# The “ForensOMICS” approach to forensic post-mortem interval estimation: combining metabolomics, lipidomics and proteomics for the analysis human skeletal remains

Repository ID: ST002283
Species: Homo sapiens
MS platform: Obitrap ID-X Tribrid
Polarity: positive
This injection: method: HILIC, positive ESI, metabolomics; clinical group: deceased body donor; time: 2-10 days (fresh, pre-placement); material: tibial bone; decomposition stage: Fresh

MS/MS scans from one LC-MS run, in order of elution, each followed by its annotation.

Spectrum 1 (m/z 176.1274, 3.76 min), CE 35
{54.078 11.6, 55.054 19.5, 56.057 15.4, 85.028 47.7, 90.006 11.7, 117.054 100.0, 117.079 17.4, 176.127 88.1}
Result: Ion formula C8H18NO3+; adduct and structure open. Estimated probability 0.97.
Assigned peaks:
  55.054 C4H7+ (loss of C4H11NO3)
  85.028 C4H5O2+ (loss of C4H13NO)
  117.054 C5H9O3+ (loss of C3H9N)
  176.127 C8H18NO3+ precursor

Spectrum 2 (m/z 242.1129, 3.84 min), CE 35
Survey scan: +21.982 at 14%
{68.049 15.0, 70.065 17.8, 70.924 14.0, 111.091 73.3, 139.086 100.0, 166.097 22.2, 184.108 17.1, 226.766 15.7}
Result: C10H16N3O4+; most likely C10H15N3O4 as [M+H]+. No structure assigned. Class: Carboxylic acids and derivatives. Estimated probability 0.70.
Assigned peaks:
  68.049 C4H6N+ (loss of C6H10N2O4)
  70.065 C4H8N+ (loss of C6H8N2O4)
  111.091 C6H11N2+ (loss of C4H5NO4)
  139.086 C7H11N2O+ (loss of C3H5NO3)
  166.097 C8H12N3O+ (loss of C2H4O3)
  184.108 C8H14N3O2+ (loss of C2H2O2)

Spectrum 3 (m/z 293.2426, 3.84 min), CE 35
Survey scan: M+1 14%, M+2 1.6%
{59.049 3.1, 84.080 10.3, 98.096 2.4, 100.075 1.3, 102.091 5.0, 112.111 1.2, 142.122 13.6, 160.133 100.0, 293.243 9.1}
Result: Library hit: Edetol; C14H32N2O4; [M+H]+; CC(O)CN(CCN(CC(C)O)CC(C)O)CC(C)O.
Assigned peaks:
  59.049 C3H7O+
  84.080 C5H10N+
  102.091 C5H12NO+ (loss of C9H21NO3)
  142.122 C8H16NO+ (loss of C6H17NO3)
  160.133 C8H18NO2+ from *CCN(CC(C)O)CC(C)O
  293.243 C14H33N2O4+ precursor

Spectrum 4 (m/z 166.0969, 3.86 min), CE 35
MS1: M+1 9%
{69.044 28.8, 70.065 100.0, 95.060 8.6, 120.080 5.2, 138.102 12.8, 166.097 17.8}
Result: Ion formula C8H12N3O+; adduct and structure open. Estimated probability 0.99.
Assigned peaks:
  69.044 C3H5N2+ (loss of C5H7NO)
  70.065 C4H8N+ (loss of C4H4N2O)
  95.060 C5H7N2+ (loss of C3H5NO)
  138.102 C7H12N3+ (loss of CO)
  166.097 C8H12N3O+ precursor

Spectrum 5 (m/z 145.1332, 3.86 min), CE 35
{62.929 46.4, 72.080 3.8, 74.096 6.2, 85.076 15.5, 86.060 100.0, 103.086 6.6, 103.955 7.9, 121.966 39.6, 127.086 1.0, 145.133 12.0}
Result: C7H17N2O+; most likely C7H16N2O as [M+H]+. No structure assigned. Estimated probability 0.94.
Assigned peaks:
  74.096 C4H12N+ (loss of C3H5NO)
  85.076 C4H9N2+ (loss of C3H8O)
  86.060 C4H8NO+ (loss of C3H9N)
  103.086 C4H11N2O+ (loss of C3H6)
  145.133 C7H17N2O+ precursor
